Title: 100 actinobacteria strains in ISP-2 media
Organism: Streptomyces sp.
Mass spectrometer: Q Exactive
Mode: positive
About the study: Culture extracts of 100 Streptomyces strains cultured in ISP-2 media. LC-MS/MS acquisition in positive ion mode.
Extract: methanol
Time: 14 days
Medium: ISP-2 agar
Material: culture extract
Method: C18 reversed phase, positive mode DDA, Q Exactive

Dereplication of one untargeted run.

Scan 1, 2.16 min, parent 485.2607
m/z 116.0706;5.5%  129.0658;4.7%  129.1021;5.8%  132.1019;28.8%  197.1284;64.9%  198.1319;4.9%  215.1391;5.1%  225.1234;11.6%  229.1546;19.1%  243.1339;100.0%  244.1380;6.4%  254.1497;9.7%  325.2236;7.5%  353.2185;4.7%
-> Ion formula C22H37N4O8+; adduct and structure open. Confidence 0.98.
Peak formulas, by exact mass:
  116.0706 = C5H10NO2+
  129.0658 = C5H9N2O2+
  129.1021 = C6H13N2O+
  132.1019 = C6H14NO2+
  197.1284 = C10H17N2O2+
  215.1391 = C10H19N2O3+
  225.1234 = C11H17N2O3+
  229.1546 = C11H21N2O3+
  243.1339 = C11H19N2O4+
  254.1497 = C12H20N3O3+
  353.2185 = C17H29N4O4+ (C5H8O4 lost)

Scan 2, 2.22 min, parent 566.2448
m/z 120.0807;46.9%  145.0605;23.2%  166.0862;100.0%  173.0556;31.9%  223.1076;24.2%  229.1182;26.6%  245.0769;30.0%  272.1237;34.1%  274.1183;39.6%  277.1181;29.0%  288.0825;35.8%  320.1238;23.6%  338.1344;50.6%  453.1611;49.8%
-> Likely formula C25H35N5O10 ([M+H]+, ion C25H36N5O10+). Likely class: Polypeptides. Confidence 0.96.
Peak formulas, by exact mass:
  120.0807 = C8H10N+
  145.0605 = C5H9N2O3+
  166.0862 = C9H12NO2+
  173.0556 = C6H9N2O4+
  223.1076 = C11H15N2O3+
  229.1182 = C10H17N2O4+
  245.0769 = C9H13N2O6+
  272.1237 = C11H18N3O5+
  274.1183 = C14H16N3O3+
  277.1181 = C14H17N2O4+
  288.0825 = C10H14N3O7+
  320.1238 = C15H18N3O5+
  338.1344 = C15H20N3O6+
  453.1611 = C19H25N4O9+ (C6H11NO lost)

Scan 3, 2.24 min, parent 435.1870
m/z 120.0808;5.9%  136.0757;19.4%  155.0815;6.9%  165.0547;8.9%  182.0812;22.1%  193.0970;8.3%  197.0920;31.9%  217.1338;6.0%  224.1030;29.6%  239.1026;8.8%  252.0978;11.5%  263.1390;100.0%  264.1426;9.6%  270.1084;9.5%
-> Likely formula C20H26N4O7 ([M+H]+, ion C20H27N4O7+). Confidence 1.00.
Chance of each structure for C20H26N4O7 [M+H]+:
  0.10 NC(CC(=O)O)C(=O)NCC(=O)N1CCCC1C(=O)NC(Cc1ccccc1)C(=O)O (in silico)
  0.90 something else
Peak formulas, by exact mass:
  120.0808 = C8H10N+
  136.0757 = C8H10NO+
  155.0815 = C7H11N2O2+
  165.0547 = C9H9O3+
  182.0812 = C9H12NO3+
  193.0970 = C10H13N2O2+
  197.0920 = C9H13N2O3+
  217.1338 = C13H17N2O+
  224.1030 = C10H14N3O3+
  239.1026 = C11H15N2O4+ (C9H12N2O3 lost)
  252.0978 = C11H14N3O4+ (C9H13NO3 lost)
  263.1390 = C14H19N2O3+ (C6H8N2O4 lost)
  270.1084 = C11H16N3O5+ (C9H11NO2 lost)

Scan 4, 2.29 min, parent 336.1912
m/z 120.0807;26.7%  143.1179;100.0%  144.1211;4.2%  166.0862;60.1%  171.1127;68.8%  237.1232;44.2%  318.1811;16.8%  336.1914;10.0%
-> Likely formula C17H25N3O4 ([M+H]+, ion C17H26N3O4+). Confidence 0.96.
Chance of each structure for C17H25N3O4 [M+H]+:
  0.18 Gly-Leu-Phe, CC(C)CC(NC(=O)CN)C(=O)NC(Cc1ccccc1)C(=O)O
  0.05 Leu-Gly-Phe, CC(C)CC(N)C(=O)NCC(=O)NC(Cc1ccccc1)C(=O)O
  0.04 Val-Ala-Phe, CC(NC(=O)C(N)C(C)C)C(=O)NC(Cc1ccccc1)C(=O)O
  0.73 something else
Peak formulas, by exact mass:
  120.0807 = C8H10N+
  143.1179 = C7H15N2O+ (C10H11NO3 lost)
  166.0862 = C9H12NO2+ (C8H14N2O2 lost)
  171.1127 = C8H15N2O2+ (C9H11NO2 lost)
  237.1232 = C12H17N2O3+ (C5H9NO lost)
  318.1811 = C17H24N3O3+ (H2O lost)
  336.1914 = C17H26N3O4+ (precursor)

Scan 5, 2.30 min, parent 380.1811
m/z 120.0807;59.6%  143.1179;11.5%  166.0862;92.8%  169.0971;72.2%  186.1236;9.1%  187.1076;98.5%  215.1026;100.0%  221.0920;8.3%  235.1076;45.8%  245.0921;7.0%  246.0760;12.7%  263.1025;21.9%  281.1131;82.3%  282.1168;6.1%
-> Likely formula C18H25N3O6 ([M+H]+, ion C18H26N3O6+). Confidence 1.00.
Chance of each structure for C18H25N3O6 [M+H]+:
  0.43 Val-Asp-Phe, CC(C)C(N)C(=O)NC(CC(=O)O)C(=O)NC(Cc1ccccc1)C(=O)O
  0.57 something else
Peak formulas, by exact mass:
  120.0807 = C8H10N+
  143.1179 = C7H15N2O+
  166.0862 = C9H12NO2+
  169.0971 = C8H13N2O2+
  186.1236 = C8H16N3O2+ (C10H10O4 lost)
  187.1076 = C8H15N2O3+ (C10H11NO3 lost)
  215.1026 = C9H15N2O4+ (C9H11NO2 lost)
  221.0920 = C11H13N2O3+ (C7H13NO3 lost)
  235.1076 = C12H15N2O3+ (C6H11NO3 lost)
  245.0921 = C13H13N2O3+ (C5H13NO3 lost)
  246.0760 = C13H12NO4+ (C5H14N2O2 lost)
  263.1025 = C13H15N2O4+ (C5H11NO2 lost)
  281.1131 = C13H17N2O5+ (C5H9NO lost)

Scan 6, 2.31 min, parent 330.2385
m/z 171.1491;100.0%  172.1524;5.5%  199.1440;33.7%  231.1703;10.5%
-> Likely formula C16H31N3O4 ([M+H]+, ion C16H32N3O4+). Confidence 0.97.
Chance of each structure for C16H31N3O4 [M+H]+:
  0.25 Val-Val-Ile, CCC(C)C(NC(=O)C(NC(=O)C(N)C(C)C)C(C)C)C(=O)O
  0.16 Val-Val-Leu, CC(C)CC(NC(=O)C(NC(=O)C(N)C(C)C)C(C)C)C(=O)O
  0.59 something else
Peak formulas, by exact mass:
  171.1491 = C9H19N2O+ (C7H13NO3 lost)
  199.1440 = C10H19N2O2+ (C6H13NO2 lost)
  231.1703 = C11H23N2O3+ (C5H9NO lost)

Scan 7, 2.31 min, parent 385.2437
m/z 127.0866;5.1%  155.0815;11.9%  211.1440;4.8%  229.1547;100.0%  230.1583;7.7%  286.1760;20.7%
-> Likely formula C18H32N4O5 ([M+H]+, ion C18H33N4O5+). Likely class: Polypeptides. Confidence 0.97.
Chance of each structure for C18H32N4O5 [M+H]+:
  0.12 CCC(C)C(NC(=O)C1CCCN1C(=O)CNC(=O)C(N)C(C)C)C(=O)O (in silico)
  0.07 CC(C)CC(NC(=O)C1CCCN1C(=O)CNC(=O)C(N)C(C)C)C(=O)O (in silico)
  0.81 something else
Peak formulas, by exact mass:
  127.0866 = C6H11N2O+
  155.0815 = C7H11N2O2+
  211.1440 = C11H19N2O2+ (C7H14N2O3 lost)
  229.1547 = C11H21N2O3+ (C7H12N2O2 lost)
  286.1760 = C13H24N3O4+ (C5H9NO lost)

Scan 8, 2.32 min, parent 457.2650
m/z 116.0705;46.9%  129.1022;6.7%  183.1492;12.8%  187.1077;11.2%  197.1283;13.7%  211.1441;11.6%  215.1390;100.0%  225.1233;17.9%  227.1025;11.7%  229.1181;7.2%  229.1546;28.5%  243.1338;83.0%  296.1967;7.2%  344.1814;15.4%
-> Likely formula C21H36N4O7 ([M+H]+, ion C21H37N4O7+). Likely class: Carboxylic acids and derivatives. Confidence 0.97.
Peak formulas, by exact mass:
  116.0705 = C5H10NO2+
  129.1022 = C6H13N2O+
  183.1492 = C10H19N2O+
  187.1077 = C8H15N2O3+
  197.1283 = C10H17N2O2+
  211.1441 = C11H19N2O2+
  215.1390 = C10H19N2O3+
  225.1233 = C11H17N2O3+
  227.1025 = C10H15N2O4+
  229.1181 = C10H17N2O4+
  229.1546 = C11H21N2O3+
  243.1338 = C11H19N2O4+
  296.1967 = C15H26N3O3+ (C6H11NO4 lost)
  344.1814 = C15H26N3O6+ (C6H11NO lost)

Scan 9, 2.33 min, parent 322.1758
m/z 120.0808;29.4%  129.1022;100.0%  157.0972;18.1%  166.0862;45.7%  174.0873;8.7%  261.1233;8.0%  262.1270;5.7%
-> Level 3: related to the [M+H]+ ion of Valylphenylalanine, CC(C)C(N)C(=O)NC(Cc1ccccc1)C(=O)O, with +C2H3NO (+57.0215 Da). Formula C16H23N3O4, [M+H]+. The scaffold is a hypothesis.
Peak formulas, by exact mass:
  120.0808 = C8H10N+
  129.1022 = C6H13N2O+ (C10H11NO3 lost)
  166.0862 = C9H12NO2+ (C7H12N2O2 lost)

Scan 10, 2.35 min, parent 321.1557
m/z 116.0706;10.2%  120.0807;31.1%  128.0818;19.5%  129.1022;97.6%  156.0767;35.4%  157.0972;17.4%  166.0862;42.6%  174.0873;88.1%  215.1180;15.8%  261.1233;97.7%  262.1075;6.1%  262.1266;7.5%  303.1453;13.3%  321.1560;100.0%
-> Likely formula C15H20N4O4 ([M+H]+, ion C15H21N4O4+). Likely class: Carboxylic acids and derivatives. Confidence 0.98.
Chance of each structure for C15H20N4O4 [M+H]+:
  0.10 NC(N)=NCCCC(=O)C(=O)NC(Cc1ccccc1)C(=O)O (in silico)
  0.90 something else
Peak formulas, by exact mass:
  116.0706 = C5H10NO2+
  120.0807 = C8H10N+
  128.0818 = C5H10N3O+ (C10H11NO3 lost)
  129.1022 = C6H13N2O+ (C9H8N2O3 lost)
  156.0767 = C6H10N3O2+ (C9H11NO2 lost)
  157.0972 = C7H13N2O2+ (C8H8N2O2 lost)
  166.0862 = C9H12NO2+ (C6H9N3O2 lost)
  174.0873 = C6H12N3O3+ (C9H9NO lost)
  215.1180 = C13H15N2O+ (C2H6N2O3 lost)
  261.1233 = C14H17N2O3+ (CH4N2O lost)
  262.1075 = C14H16NO4+ (CH5N3 lost)
  303.1453 = C15H19N4O3+ (H2O lost)
  321.1560 = C15H21N4O4+ (precursor)

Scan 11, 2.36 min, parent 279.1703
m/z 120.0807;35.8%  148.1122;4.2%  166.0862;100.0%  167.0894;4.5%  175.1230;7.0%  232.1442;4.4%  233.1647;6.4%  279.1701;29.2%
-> Ion formula C15H23N2O3+; adduct and structure open. Likely class: Carboxylic acids and derivatives. May be an in-source fragment. Confidence 1.00.
Peak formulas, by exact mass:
  120.0807 = C8H10N+ (C7H13NO3 lost)
  148.1122 = C10H14N+ (C5H9NO3 lost)
  166.0862 = C9H12NO2+ (C6H11NO lost)
  175.1230 = C11H15N2+ (C4H8O3 lost)
  233.1647 = C14H21N2O+ (CH2O2 lost)
  279.1701 = C15H23N2O3+ (precursor)

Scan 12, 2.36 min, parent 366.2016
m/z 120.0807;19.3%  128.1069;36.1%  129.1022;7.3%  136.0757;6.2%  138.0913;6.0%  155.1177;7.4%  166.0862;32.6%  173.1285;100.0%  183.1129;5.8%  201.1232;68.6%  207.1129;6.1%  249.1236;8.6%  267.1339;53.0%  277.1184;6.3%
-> Likely formula C18H27N3O5 ([M+H]+, ion C18H28N3O5+). Likely class: Polypeptides. Confidence 0.99.
Chance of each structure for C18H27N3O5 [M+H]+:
  0.44 Val-Thr-Phe, CC(C)C(N)C(=O)NC(C(=O)NC(Cc1ccccc1)C(=O)O)C(C)O
  0.56 something else
Peak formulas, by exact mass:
  120.0807 = C8H10N+
  128.1069 = C7H14NO+
  129.1022 = C6H13N2O+
  136.0757 = C8H10NO+
  138.0913 = C8H12NO+
  155.1177 = C8H15N2O+
  166.0862 = C9H12NO2+
  173.1285 = C8H17N2O2+ (C10H11NO3 lost)
  183.1129 = C9H15N2O2+ (C9H13NO3 lost)
  201.1232 = C9H17N2O3+ (C9H11NO2 lost)
  207.1129 = C11H15N2O2+ (C7H13NO3 lost)
  249.1236 = C13H17N2O3+ (C5H11NO2 lost)
  267.1339 = C13H19N2O4+ (C5H9NO lost)
  277.1184 = C14H17N2O4+ (C4H11NO lost)

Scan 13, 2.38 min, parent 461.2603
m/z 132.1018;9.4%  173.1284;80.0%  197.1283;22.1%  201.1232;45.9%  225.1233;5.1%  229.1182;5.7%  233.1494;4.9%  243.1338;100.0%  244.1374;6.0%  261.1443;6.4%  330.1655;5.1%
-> Likely formula C20H36N4O8 ([M+H]+, ion C20H37N4O8+). Confidence 0.98.
Peak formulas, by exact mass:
  132.1018 = C6H14NO2+
  173.1284 = C8H17N2O2+
  197.1283 = C10H17N2O2+
  201.1232 = C9H17N2O3+
  225.1233 = C11H17N2O3+
  229.1182 = C10H17N2O4+
  233.1494 = C10H21N2O4+
  243.1338 = C11H19N2O4+
  261.1443 = C11H21N2O5+
  330.1655 = C14H24N3O6+ (C6H13NO2 lost)

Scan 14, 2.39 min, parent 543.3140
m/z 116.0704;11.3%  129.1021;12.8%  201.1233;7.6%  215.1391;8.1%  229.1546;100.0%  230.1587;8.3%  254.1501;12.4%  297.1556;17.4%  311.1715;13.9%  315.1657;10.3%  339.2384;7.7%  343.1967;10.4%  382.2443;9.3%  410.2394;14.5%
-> Likely formula C24H42N6O8 ([M+H]+, ion C24H43N6O8+). Confidence 0.97.
Peak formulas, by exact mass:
  116.0704 = C5H10NO2+
  129.1021 = C6H13N2O+
  201.1233 = C9H17N2O3+
  215.1391 = C10H19N2O3+
  229.1546 = C11H21N2O3+
  254.1501 = C12H20N3O3+
  315.1657 = C13H23N4O5+
  343.1967 = C15H27N4O5+
  410.2394 = C19H32N5O5+ (C5H11NO3 lost)

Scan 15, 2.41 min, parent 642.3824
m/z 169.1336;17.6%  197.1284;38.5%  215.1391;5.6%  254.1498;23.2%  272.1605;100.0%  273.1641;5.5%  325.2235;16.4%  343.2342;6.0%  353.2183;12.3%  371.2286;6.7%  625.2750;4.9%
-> Not annotated.

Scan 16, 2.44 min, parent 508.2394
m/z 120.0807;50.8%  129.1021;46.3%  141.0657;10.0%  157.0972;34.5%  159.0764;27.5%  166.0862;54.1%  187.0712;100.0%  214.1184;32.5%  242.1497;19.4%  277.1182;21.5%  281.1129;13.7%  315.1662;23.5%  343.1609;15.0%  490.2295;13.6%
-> Likely formula C23H33N5O8 ([M+H]+, ion C23H34N5O8+). Likely class: Polypeptides. Confidence 0.98.
Chance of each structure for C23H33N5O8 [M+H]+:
  0.12 CC(C)C(NC(=O)CN)C(=O)NCC(=O)NC(CCC(=O)O)C(=O)NC(Cc1ccccc1)C(=O)O (in silico)
  0.88 something else
Peak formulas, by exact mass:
  120.0807 = C8H10N+
  129.1021 = C6H13N2O+
  141.0657 = C6H9N2O2+
  157.0972 = C7H13N2O2+
  159.0764 = C6H11N2O3+
  166.0862 = C9H12NO2+
  187.0712 = C7H11N2O4+
  214.1184 = C9H16N3O3+
  242.1497 = C11H20N3O3+
  277.1182 = C14H17N2O4+
  281.1129 = C13H17N2O5+
  315.1662 = C13H23N4O5+ (C10H11NO3 lost)
  343.1609 = C14H23N4O6+ (C9H11NO2 lost)
  490.2295 = C23H32N5O7+ (H2O lost)

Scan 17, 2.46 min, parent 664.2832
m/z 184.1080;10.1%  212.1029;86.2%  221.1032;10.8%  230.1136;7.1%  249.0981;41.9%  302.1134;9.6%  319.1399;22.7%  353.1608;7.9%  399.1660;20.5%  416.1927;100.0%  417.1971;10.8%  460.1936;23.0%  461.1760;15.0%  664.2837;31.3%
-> Likely formula C31H37N9O8 ([M+H]+, ion C31H38N9O8+). Likely class: Carboxylic acids and derivatives. Confidence 1.00.
Peak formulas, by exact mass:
  184.1080 = C8H14N3O2+
  212.1029 = C9H14N3O3+
  230.1136 = C9H16N3O4+
  460.1936 = C20H26N7O6+
  664.2837 = C31H38N9O8+ (precursor)

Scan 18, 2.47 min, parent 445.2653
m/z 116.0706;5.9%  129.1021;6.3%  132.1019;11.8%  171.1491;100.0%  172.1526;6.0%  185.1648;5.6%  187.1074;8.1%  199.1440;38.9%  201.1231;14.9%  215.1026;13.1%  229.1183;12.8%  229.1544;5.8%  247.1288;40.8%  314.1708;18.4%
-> Likely formula C20H36N4O7 ([M+H]+, ion C20H37N4O7+). Confidence 0.95.
Chance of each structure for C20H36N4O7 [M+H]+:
  0.16 CC(C)CC(NC(=O)C(CC(=O)O)NC(=O)C(NC(=O)C(N)C(C)C)C(C)C)C(=O)O (in silico)
  0.05 CCC(C)C(NC(=O)C(CC(=O)O)NC(=O)C(NC(=O)C(N)C(C)C)C(C)C)C(=O)O (in silico)
  0.79 something else
Peak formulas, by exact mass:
  116.0706 = C5H10NO2+
  129.1021 = C6H13N2O+
  132.1019 = C6H14NO2+
  171.1491 = C9H19N2O+
  185.1648 = C10H21N2O+
  187.1074 = C8H15N2O3+
  199.1440 = C10H19N2O2+
  201.1231 = C9H17N2O3+
  215.1026 = C9H15N2O4+
  229.1183 = C10H17N2O4+
  229.1544 = C11H21N2O3+
  247.1288 = C10H19N2O5+ (C10H18N2O2 lost)
  314.1708 = C14H24N3O5+ (C6H13NO2 lost)

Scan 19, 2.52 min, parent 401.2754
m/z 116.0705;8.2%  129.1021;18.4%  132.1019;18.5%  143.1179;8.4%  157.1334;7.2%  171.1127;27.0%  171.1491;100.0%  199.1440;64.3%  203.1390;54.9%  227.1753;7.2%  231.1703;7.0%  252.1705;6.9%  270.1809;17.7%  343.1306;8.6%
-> Likely formula C19H36N4O5 ([M+H]+, ion C19H37N4O5+). Confidence 0.98.
Peak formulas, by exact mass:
  116.0705 = C5H10NO2+
  129.1021 = C6H13N2O+
  132.1019 = C6H14NO2+
  143.1179 = C7H15N2O+
  157.1334 = C8H17N2O+
  171.1127 = C8H15N2O2+
  171.1491 = C9H19N2O+
  199.1440 = C10H19N2O2+
  203.1390 = C9H19N2O3+ (C10H18N2O2 lost)
  227.1753 = C12H23N2O2+ (C7H14N2O3 lost)
  231.1703 = C11H23N2O3+ (C8H14N2O2 lost)
  252.1705 = C13H22N3O2+ (C6H15NO3 lost)
  270.1809 = C13H24N3O3+ (C6H13NO2 lost)

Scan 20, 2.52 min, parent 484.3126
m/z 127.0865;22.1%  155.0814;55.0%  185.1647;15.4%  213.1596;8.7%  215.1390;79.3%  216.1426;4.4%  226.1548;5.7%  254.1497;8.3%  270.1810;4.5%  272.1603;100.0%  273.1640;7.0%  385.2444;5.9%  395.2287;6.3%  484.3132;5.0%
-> Likely formula C23H41N5O6 ([M+H]+, ion C23H42N5O6+). Likely class: Polypeptides. Confidence 1.00.
Chance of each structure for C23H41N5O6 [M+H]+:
  0.21 CC(C)CC(NC(=O)C(N)C(C)C)C(=O)NCC(=O)N1CCCC1C(=O)NC(C(=O)O)C(C)C
  0.06 CCC(C)C(NC(=O)C(N)C(C)C)C(=O)NCC(=O)N1CCCC1C(=O)NC(C(=O)O)C(C)C (in silico)
  0.03 CCC(C)C(N)C(=O)NC(C(=O)NCC(=O)N1CCCC1C(=O)NC(C(=O)O)C(C)C)C(C)C (in silico)
  0.70 something else
Peak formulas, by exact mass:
  127.0865 = C6H11N2O+
  155.0814 = C7H11N2O2+
  185.1647 = C10H21N2O+
  213.1596 = C11H21N2O2+
  215.1390 = C10H19N2O3+
  226.1548 = C11H20N3O2+
  254.1497 = C12H20N3O3+
  270.1810 = C13H24N3O3+
  272.1603 = C12H22N3O4+
  385.2444 = C18H33N4O5+ (C5H9NO lost)
  395.2287 = C19H31N4O5+ (C4H11NO lost)
  484.3132 = C23H42N5O6+ (precursor)

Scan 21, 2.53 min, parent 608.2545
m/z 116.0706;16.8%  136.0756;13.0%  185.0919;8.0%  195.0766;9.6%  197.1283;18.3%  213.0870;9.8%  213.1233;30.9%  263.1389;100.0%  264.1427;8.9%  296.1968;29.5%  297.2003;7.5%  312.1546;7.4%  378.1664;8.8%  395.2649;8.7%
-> Likely formula C27H37N5O11 ([M+H]+, ion C27H38N5O11+). Likely class: Polypeptides. Confidence 0.93.
Chance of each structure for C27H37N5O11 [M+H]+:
  0.14 CC(O)C(NC(=O)C(N)CCC(=O)O)C(=O)NC(CC(=O)O)C(=O)N1CCCC1C(=O)NC(Cc1ccccc1)C(=O)O (in silico)
  0.86 something else
Peak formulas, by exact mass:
  116.0706 = C5H10NO2+
  136.0756 = C8H10NO+
  185.0919 = C8H13N2O3+
  195.0766 = C9H11N2O3+
  197.1283 = C10H17N2O2+
  213.0870 = C9H13N2O4+
  213.1233 = C10H17N2O3+
  263.1389 = C14H19N2O3+
  296.1968 = C15H26N3O3+
  312.1546 = C14H22N3O5+
  378.1664 = C18H24N3O6+

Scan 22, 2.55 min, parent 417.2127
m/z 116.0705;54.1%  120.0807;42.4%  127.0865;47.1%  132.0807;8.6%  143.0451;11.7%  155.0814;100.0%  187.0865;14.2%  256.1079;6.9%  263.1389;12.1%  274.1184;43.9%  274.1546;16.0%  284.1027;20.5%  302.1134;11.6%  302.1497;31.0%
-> Likely formula C21H28N4O5 ([M+H]+, ion C21H29N4O5+). Likely class: Polypeptides. Confidence 0.98.
Chance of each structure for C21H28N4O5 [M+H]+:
  0.16 NCC(=O)N1CCCC1C(=O)NC(Cc1ccccc1)C(=O)N1CCCC1C(=O)O (in silico)
  0.84 something else
Peak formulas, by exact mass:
  116.0705 = C5H10NO2+
  120.0807 = C8H10N+
  127.0865 = C6H11N2O+
  132.0807 = C9H10N+
  143.0451 = C5H7N2O3+
  155.0814 = C7H11N2O2+
  187.0865 = C11H11N2O+
  256.1079 = C14H14N3O2+ (C7H15NO3 lost)
  263.1389 = C14H19N2O3+ (C7H10N2O2 lost)
  274.1184 = C14H16N3O3+ (C7H13NO2 lost)
  274.1546 = C15H20N3O2+ (C6H9NO3 lost)
  284.1027 = C15H14N3O3+ (C6H15NO2 lost)
  302.1134 = C15H16N3O4+ (C6H13NO lost)
  302.1497 = C16H20N3O3+ (C5H9NO2 lost)

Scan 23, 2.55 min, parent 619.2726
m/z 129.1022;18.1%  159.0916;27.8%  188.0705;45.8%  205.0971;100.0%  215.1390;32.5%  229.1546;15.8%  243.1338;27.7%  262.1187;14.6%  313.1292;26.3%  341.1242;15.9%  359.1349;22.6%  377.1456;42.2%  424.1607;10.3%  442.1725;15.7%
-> Likely formula C28H38N6O10 ([M+H]+, ion C28H39N6O10+). Likely class: Polypeptides. Confidence 0.99.
Peak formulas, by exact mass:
  129.1022 = C6H13N2O+
  159.0916 = C10H11N2+
  188.0705 = C11H10NO2+
  205.0971 = C11H13N2O2+
  215.1390 = C10H19N2O3+
  229.1546 = C11H21N2O3+
  243.1338 = C11H19N2O4+
  262.1187 = C13H16N3O3+

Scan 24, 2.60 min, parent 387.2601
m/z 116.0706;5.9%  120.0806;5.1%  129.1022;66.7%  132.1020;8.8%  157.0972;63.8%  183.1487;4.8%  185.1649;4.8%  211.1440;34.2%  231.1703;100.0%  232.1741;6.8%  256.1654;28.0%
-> Likely formula C18H34N4O5 ([M+H]+, ion C18H35N4O5+). Likely class: Polypeptides. Confidence 0.98.
Chance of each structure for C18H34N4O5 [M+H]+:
  0.09 CC(C)CC(NC(=O)C(NC(=O)C(NC(=O)CN)C(C)C)C(C)C)C(=O)O (in silico)
  0.06 CCC(C)C(NC(=O)C(NC(=O)C(NC(=O)CN)C(C)C)C(C)C)C(=O)O (in silico)
  0.85 something else
Peak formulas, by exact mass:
  116.0706 = C5H10NO2+
  120.0806 = C8H10N+
  129.1022 = C6H13N2O+
  132.1020 = C6H14NO2+
  157.0972 = C7H13N2O2+
  183.1487 = C10H19N2O+
  185.1649 = C10H21N2O+
  211.1440 = C11H19N2O2+ (C7H16N2O3 lost)
  231.1703 = C11H23N2O3+ (C7H12N2O2 lost)
  256.1654 = C12H22N3O3+ (C6H13NO2 lost)

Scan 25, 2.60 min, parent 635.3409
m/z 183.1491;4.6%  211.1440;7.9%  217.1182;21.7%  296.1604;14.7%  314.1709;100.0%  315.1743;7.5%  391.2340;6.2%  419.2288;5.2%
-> Likely formula C30H46N6O9 ([M+H]+, ion C30H47N6O9+). Likely class: Polypeptides. Confidence 0.93.
Chance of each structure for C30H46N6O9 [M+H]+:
  0.13 CC(C)CC(NC(=O)C1CCCN1C(=O)C1CCC(=O)N1)C(=O)N1CCCC1C(=O)N1CCCC1C(=O)NC(C(=O)O)C(C)O (in silico)
  0.03 CCC(C)C(NC(=O)C1CCCN1C(=O)C1CCC(=O)N1)C(=O)N1CCCC1C(=O)N1CCCC1C(=O)NC(C(=O)O)C(C)O (in silico)
  0.84 something else
Peak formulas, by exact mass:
  183.1491 = C10H19N2O+
  211.1440 = C11H19N2O2+
  217.1182 = C9H17N2O4+
  296.1604 = C14H22N3O4+
  314.1709 = C14H24N3O5+

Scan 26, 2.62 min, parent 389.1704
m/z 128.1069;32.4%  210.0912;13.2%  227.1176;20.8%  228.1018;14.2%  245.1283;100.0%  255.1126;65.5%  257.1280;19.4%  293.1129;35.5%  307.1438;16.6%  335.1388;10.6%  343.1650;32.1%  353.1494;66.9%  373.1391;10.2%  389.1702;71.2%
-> Ion formula C20H25N2O6+; adduct and structure open. Confidence 0.99.
Peak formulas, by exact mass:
  128.1069 = C7H14NO+
  210.0912 = C14H12NO+ (C6H13NO5 lost)
  227.1176 = C14H15N2O+ (C6H10O5 lost)
  228.1018 = C14H14NO2+ (C6H11NO4 lost)
  245.1283 = C14H17N2O2+ (C6H8O4 lost)
  255.1126 = C15H15N2O2+ (C5H10O4 lost)
  257.1280 = C15H17N2O2+ (C5H8O4 lost)
  293.1129 = C14H17N2O5+ (C6H8O lost)
  307.1438 = C19H19N2O2+ (CH6O4 lost)
  335.1388 = C20H19N2O3+ (3 H2O lost)
  343.1650 = C19H23N2O4+ (CH2O2 lost)
  353.1494 = C20H21N2O4+ (2 H2O lost)
  373.1391 = C19H21N2O6+ (CH4 lost)
  389.1702 = C20H25N2O6+ (precursor)

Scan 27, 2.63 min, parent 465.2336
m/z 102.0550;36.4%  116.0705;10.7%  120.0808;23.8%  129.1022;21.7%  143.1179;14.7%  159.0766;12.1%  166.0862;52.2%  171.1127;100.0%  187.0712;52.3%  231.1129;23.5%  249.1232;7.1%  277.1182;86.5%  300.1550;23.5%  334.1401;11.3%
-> Likely formula C22H32N4O7 ([M+H]+, ion C22H33N4O7+). Likely class: Polypeptides. Confidence 0.99.
Peak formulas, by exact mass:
  102.0550 = C4H8NO2+
  116.0705 = C5H10NO2+
  120.0808 = C8H10N+
  129.1022 = C6H13N2O+
  143.1179 = C7H15N2O+
  159.0766 = C6H11N2O3+
  166.0862 = C9H12NO2+
  171.1127 = C8H15N2O2+
  187.0712 = C7H11N2O4+
  231.1129 = C13H15N2O2+
  249.1232 = C13H17N2O3+
  277.1182 = C14H17N2O4+ (C8H16N2O3 lost)
  300.1550 = C13H22N3O5+ (C9H11NO2 lost)
  334.1401 = C16H20N3O5+ (C6H13NO2 lost)

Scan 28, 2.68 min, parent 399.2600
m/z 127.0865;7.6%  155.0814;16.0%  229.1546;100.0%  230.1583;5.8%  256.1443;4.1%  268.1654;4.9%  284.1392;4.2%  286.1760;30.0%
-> Likely formula C19H34N4O5 ([M+H]+, ion C19H35N4O5+). Likely class: Polypeptides. Confidence 0.94.
Chance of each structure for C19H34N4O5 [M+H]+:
  0.04 CC(C)CC(N)C(=O)NCC(=O)N1CCCC1C(=O)NC(CC(C)C)C(=O)O (in silico)
  0.03 CCC(C)C(NC(=O)C1CCCN1C(=O)CNC(=O)C(N)CC(C)C)C(=O)O (in silico)
  0.03 CCC(C)C(N)C(=O)NCC(=O)N1CCCC1C(=O)NC(CC(C)C)C(=O)O (in silico)
  0.90 something else
Peak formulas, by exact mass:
  127.0865 = C6H11N2O+
  155.0814 = C7H11N2O2+
  229.1546 = C11H21N2O3+ (C8H14N2O2 lost)
  268.1654 = C13H22N3O3+ (C6H13NO2 lost)
  286.1760 = C13H24N3O4+ (C6H11NO lost)

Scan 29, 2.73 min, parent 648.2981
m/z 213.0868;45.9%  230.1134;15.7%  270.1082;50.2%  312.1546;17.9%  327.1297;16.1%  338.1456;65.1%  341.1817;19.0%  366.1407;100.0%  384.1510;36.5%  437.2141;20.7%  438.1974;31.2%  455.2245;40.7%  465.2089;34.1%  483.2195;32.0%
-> Likely formula C29H41N7O10 ([M+H]+, ion C29H42N7O10+). Confidence 0.90.
Peak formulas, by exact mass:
  213.0868 = C9H13N2O4+
  230.1134 = C9H16N3O4+
  270.1082 = C11H16N3O5+
  312.1546 = C14H22N3O5+
  384.1510 = C15H22N5O7+
  438.1974 = C19H28N5O7+
  455.2245 = C19H31N6O7+ (C10H11NO3 lost)
  465.2089 = C20H29N6O7+ (C9H13NO3 lost)
  483.2195 = C20H31N6O8+ (C9H11NO2 lost)

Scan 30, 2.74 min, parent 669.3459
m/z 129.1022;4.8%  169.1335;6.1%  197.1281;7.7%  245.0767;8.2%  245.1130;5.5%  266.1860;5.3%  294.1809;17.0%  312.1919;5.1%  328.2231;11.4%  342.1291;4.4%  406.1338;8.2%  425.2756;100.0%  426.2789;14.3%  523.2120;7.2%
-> Not annotated.
